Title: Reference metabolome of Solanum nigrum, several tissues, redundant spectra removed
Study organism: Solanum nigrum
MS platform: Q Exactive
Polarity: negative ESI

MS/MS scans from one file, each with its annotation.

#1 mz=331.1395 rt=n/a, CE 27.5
59.0138 8 "C2H3O2-"
71.0137 25 "C3H3O2-"
72.9931 4 "C2HO3-"
73.0294 3
87.0087 6 "C3H3O3-"
89.0242 6 "C3H5O3-"
95.9521 2
96.9599 4
101.0243 2
115.0036 41 "C4H3O4-"
133.0142 100 "C4H5O5-"
134.0174 2
171.1394 4 "C10H19O2-"
215.1289 9 "C11H19O4-"
Identity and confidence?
Composition C15H23O8-; not identified further.

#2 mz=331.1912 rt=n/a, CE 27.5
59.0137 1 "C2H3O2-"
61.9882 1
71.0136 1 "C3H3O2-"
96.9599 1
108.0215 1 "C6H4O2-•"
210.1936 1
287.7946 1
320.0403 1
331.1910 100 "C20H27O4- (precursor)"
Which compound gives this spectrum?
Composition C20H27O4-; not identified further.

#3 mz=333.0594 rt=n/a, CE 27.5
78.9590 84 "O3P-"
96.9696 17 "H2O4P-"
152.9958 69 "C3H6O5P-"
171.0064 8 "C3H8O6P-"
241.0117 38 "C6H10O8P-"
259.0219 2
333.0590 100 "C9H18O11P- (precursor)"
What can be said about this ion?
Ion C9H18O11P-, likely [M-H]- of C9H19O11P; structure open. Class: Glycerophospholipids.
Ranked candidates for C9H19O11P [M-H]-: Glycerylphosphoinositol, O=P(O)(OCC(O)CO)OC1C(O)C(O)C(O)C(O)C1O: 0.49; O=P(O)(OCC(O)CO)OC1OC(CO)C(O)C(O)C1O: 0.07; O=P(O)(OC(CO)CO)OC1C(O)C(O)C(O)C(O)C1O (in silico): 0.03; not listed: 0.41

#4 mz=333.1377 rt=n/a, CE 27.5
58.9960 14 "C2H3S-"
59.0138 2
71.0139 3
102.9859 100 "C3H3O2S-"
120.9965 6 "C3H5O3S-"
163.0070 5 "C5H7O4S-"
What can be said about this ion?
C15H25O6S- fits the precursor and fragments; [M-H]- of C15H26O6S. Structure not assigned.

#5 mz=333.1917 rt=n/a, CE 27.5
59.0138 100 "C2H3O2-"
71.0137 9 "C3H3O2-"
73.0296 2
85.0298 2
101.0242 5 "C4H5O3-"
135.0451 4 "C8H7O2-"
179.0353 4 "C9H7O4-"
291.1813 5 "C14H27O6-"
What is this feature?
Composition C16H29O7-; not identified further. Class: Fatty Acyls.

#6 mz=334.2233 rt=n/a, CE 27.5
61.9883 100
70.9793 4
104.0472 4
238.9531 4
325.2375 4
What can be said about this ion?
Composition C16H32NO6-; not identified further.

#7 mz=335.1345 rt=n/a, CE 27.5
55.0187 8 "C3H3O-"
59.0138 60 "C2H3O2-"
71.0138 40 "C3H3O2-"
85.0295 5 "C4H5O2-"
89.0244 57 "C3H5O3-"
101.0244 21 "C4H5O3-"
111.0815 96 "C7H11O-"
112.0850 4
113.0245 14 "C5H5O3-"
119.0348 18 "C4H7O4-"
137.0246 5 "C7H5O3-"
143.0347 4 "C6H7O4-"
155.0713 100 "C8H11O3-"
156.0748 5
160.0405 13
161.0457 4
179.0560 13 "C6H11O6-"
335.1335 6 "C14H23O9- (precursor)"
Identity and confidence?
Composition C14H23O9-; not identified further.

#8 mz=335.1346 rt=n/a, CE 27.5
55.0188 6 "C3H3O-"
59.0138 61 "C2H3O2-"
71.0138 40 "C3H3O2-"
85.0296 6 "C4H5O2-"
89.0244 51 "C3H5O3-"
93.0346 5 "C6H5O-"
101.0245 16 "C4H5O3-"
111.0815 100 "C7H11O-"
112.0850 4
113.0244 15 "C5H5O3-"
116.0716 7
119.0349 20 "C4H7O4-"
137.0244 9 "C7H5O3-"
143.0353 3
155.0713 88 "C8H11O3-"
156.0746 5
161.0451 4
179.0560 11 "C6H11O6-"
Identity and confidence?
Composition C14H23O9-; not identified further.

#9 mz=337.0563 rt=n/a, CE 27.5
59.0138 15 "C2H3O2-"
87.0087 15 "C3H3O3-"
93.0345 19 "C6H5O-"
99.0087 12 "C4H3O3-"
109.0295 15 "C6H5O2-"
115.0037 20 "C4H3O4-"
149.0607 100 "C9H9O2-"
161.0243 31 "C9H5O3-"
163.0401 11 "C9H7O3-"
173.0455 14 "C7H9O5-"
175.0246 13 "C6H7O6-"
175.0400 17 "C10H7O3-"
177.0191 20 "C9H5O4-"
191.0560 78
193.0504 15 "C10H9O4-"
219.0297 27 "C11H7O5-"
233.0451 18
237.0402 51 "C11H9O6-"
Identity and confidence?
Ion C15H13O9-, likely [M-H]- of C15H14O9; structure open.

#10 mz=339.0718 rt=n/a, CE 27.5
105.0346 3 "C7H5O-"
133.0295 9 "C8H5O2-"
177.0192 100 "C9H5O4-"
178.0226 5
339.0720 14 "C15H15O9- (precursor)"
What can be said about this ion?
Esculin, C15H16O9, [M-H]-, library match (level 2). SMILES O=c1ccc2cc(OC3OC(CO)C(O)C(O)C3O)c(O)cc2o1 Could also be Cichoriin (O=c1ccc2cc(O)c(OC3OC(CO)C(O)C(O)C3O)cc2o1). (Phenylpropanoids and polyketides > Coumarins and derivatives)

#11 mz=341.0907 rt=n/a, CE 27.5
59.0137 3
71.0138 3
79.9573 4
85.0294 2
95.9524 3
96.9601 94 "HO4S-"
177.0404 7 "C6H9O6-"
241.0020 3
256.9976 5 "C6H9O9S-"
341.0909 100 "C12H21O9S- (precursor)"
What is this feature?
Ion C12H21O9S-, likely [M-H]- of C12H22O9S; structure open.

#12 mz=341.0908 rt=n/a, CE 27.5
59.0138 2 "C2H3O2-"
71.0139 1
79.9573 2
80.9651 1
95.9525 1
96.9600 41 "HO4S-"
241.0022 1
341.0907 100 "C12H21O9S- (precursor)"
What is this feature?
Ion C12H21O9S-, likely [M-H]- of C12H22O9S; structure open.

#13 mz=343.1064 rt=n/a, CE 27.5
59.0139 2
71.0138 3
79.9572 2
80.9652 2
96.9600 72 "HO4S-"
241.0020 3
343.1063 100 "C12H23O9S- (precursor)"
What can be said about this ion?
Ion C12H23O9S-, likely [M-H]- of C12H24O9S; structure open.

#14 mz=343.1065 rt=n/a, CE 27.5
59.0137 1
79.9575 1
80.9650 1
96.9600 52 "HO4S-"
101.0247 1
138.9704 1
241.0021 2 "C6H9O8S-"
343.1064 100 "C12H23O9S- (precursor)"
Best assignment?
Ion C12H23O9S-, likely [M-H]- of C12H24O9S; structure open.

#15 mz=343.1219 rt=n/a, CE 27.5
56.9802 3
58.9960 6 "C2H3S-"
59.0138 4
71.0138 4 "C3H3O2-"
74.9911 3
89.0066 2
102.9859 31 "C3H3O2S-"
135.0450 3
142.0093 5
152.0300 4
169.1055 40 "C10H17S-"
179.1078 13 "C11H15O2-"
181.1236 3
195.0848 38 "C11H15OS-"
196.0884 3
213.0954 100 "C11H17O2S-"
214.0985 8
283.1008 2
Best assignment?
Ion C16H23O6S-, likely [M-H]- of C16H24O6S; structure open.

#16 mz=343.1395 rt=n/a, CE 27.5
59.0137 2
71.0138 26 "C3H3O2-"
72.9931 2
89.0244 2
115.0036 27 "C4H3O4-"
133.0142 37 "C4H5O5-"
135.0450 3
165.1282 19 "C11H17O-"
166.1317 2
179.0349 2
183.1388 87 "C11H19O2-"
184.1422 5
209.1180 2
227.1286 100 "C12H19O4-"
228.1321 9
301.2019 4
Annotation?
Composition C16H23O8-; not identified further.

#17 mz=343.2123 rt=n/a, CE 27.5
57.0344 2 "C3H5O-"
71.0138 8 "C3H3O2-"
83.0503 3 "C5H7O-"
85.0295 4 "C4H5O2-"
97.0658 3 "C6H9O-"
115.0039 4 "C4H3O4-"
123.0815 2 "C8H11O-"
133.0141 3 "C4H5O5-"
135.0451 3 "C8H7O2-"
137.0970 2 "C9H13O-"
141.0922 3 "C8H13O2-"
181.1233 8 "C11H17O2-"
187.0975 4 "C9H15O4-"
209.1180 2 "C12H17O3-"
227.1287 5 "C12H19O4-"
229.1440 2
245.1394 2 "C12H21O5-"
343.2122 100 "C18H31O6- (precursor)"
Best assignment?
Ion C18H31O6-, likely [M-H]- of C18H32O6; structure open.

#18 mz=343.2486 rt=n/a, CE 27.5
59.0139 4 "C2H3O2-"
61.9881 2
69.0345 1 "C4H5O-"
70.0787 2
99.0815 7 "C6H11O-"
121.1022 5 "C9H13-"
125.0969 1 "C8H13O-"
137.0971 1 "C9H13O-"
139.1129 1 "C9H15O-"
171.1024 32 "C9H15O3-"
172.1055 2
193.1232 9
211.1339 2 "C12H19O3-"
225.1493 11 "C13H21O3-"
243.1602 3 "C13H23O4-"
293.2120 2
328.0583 1
343.2484 100 "C19H35O5- (precursor)"
Which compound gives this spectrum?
Ion C19H35O5-, likely [M-H]- of C19H36O5; structure open. Class: Fatty Acyls.
Ranked candidates for C19H36O5 [M-H]-: 9,13-dihydroxy-12-methoxyoctadec-10-enoic acid, CCCCCC(O)C(C=CC(O)CCCCCCCC(=O)O)OC: 0.30; 9,13-dihydroxy-10-methoxyoctadec-11-enoic acid, CCCCCC(O)C=CC(OC)C(O)CCCCCCCC(=O)O: 0.05; 12,13-dihydroxy-11-methoxy-9-octadecenoic acid, CCCCCC(O)C(O)C(C=CCCCCCCCC(=O)O)OC: 0.04; not listed: 0.61

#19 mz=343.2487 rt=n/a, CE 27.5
99.0814 1
121.1022 2 "C9H13-"
125.0970 1
127.1129 2
137.0972 1
139.1129 31 "C9H15O-"
140.1163 1
171.1026 50 "C9H15O3-"
172.1057 3
193.1229 2
201.1136 1
225.1503 2 "C13H21O3-"
289.1805 11
290.1850 1
293.2128 1
307.1915 2
343.2486 100 "C19H35O5- (precursor)"
Which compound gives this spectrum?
Ion C19H35O5-, likely [M-H]- of C19H36O5; structure open. Class: Fatty Acyls.
Ranked candidates for C19H36O5 [M-H]-: 9,13-dihydroxy-10-methoxyoctadec-11-enoic acid, CCCCCC(O)C=CC(OC)C(O)CCCCCCCC(=O)O: 0.30; 9,12-dihydroxy-13-methoxyoctadec-10-enoic acid, CCCCCC(OC)C(O)C=CC(O)CCCCCCCC(=O)O: 0.06; 9,13-dihydroxy-12-methoxyoctadec-10-enoic acid, CCCCCC(O)C(C=CC(O)CCCCCCCC(=O)O)OC: 0.05; not listed: 0.59

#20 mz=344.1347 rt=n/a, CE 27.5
59.0137 16 "C2H3O2-"
71.0138 16 "C3H3O2-"
72.0090 11 "C2H2NO2-"
89.0244 18 "C3H5O3-"
101.0244 5 "C4H5O3-"
113.0242 4 "C5H5O3-"
115.0038 3
119.0349 3
147.0452 35 "C9H7O2-"
161.0459 2
164.0716 100 "C9H10NO2-"
165.0555 2
165.0754 6
179.0558 4 "C6H11O6-"
228.1717 3
What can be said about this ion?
Composition C15H22NO8-; not identified further.
Ranked candidates for C15H23NO8 [M-H]-: NC(Cc1ccccc1)C(=O)OC(O)C(O)C(O)C(O)C(O)CO: 0.34; O=C(O)C(Cc1ccccc1)NC(O)C(O)C(O)C(O)C(O)CO: 0.08; not listed: 0.58
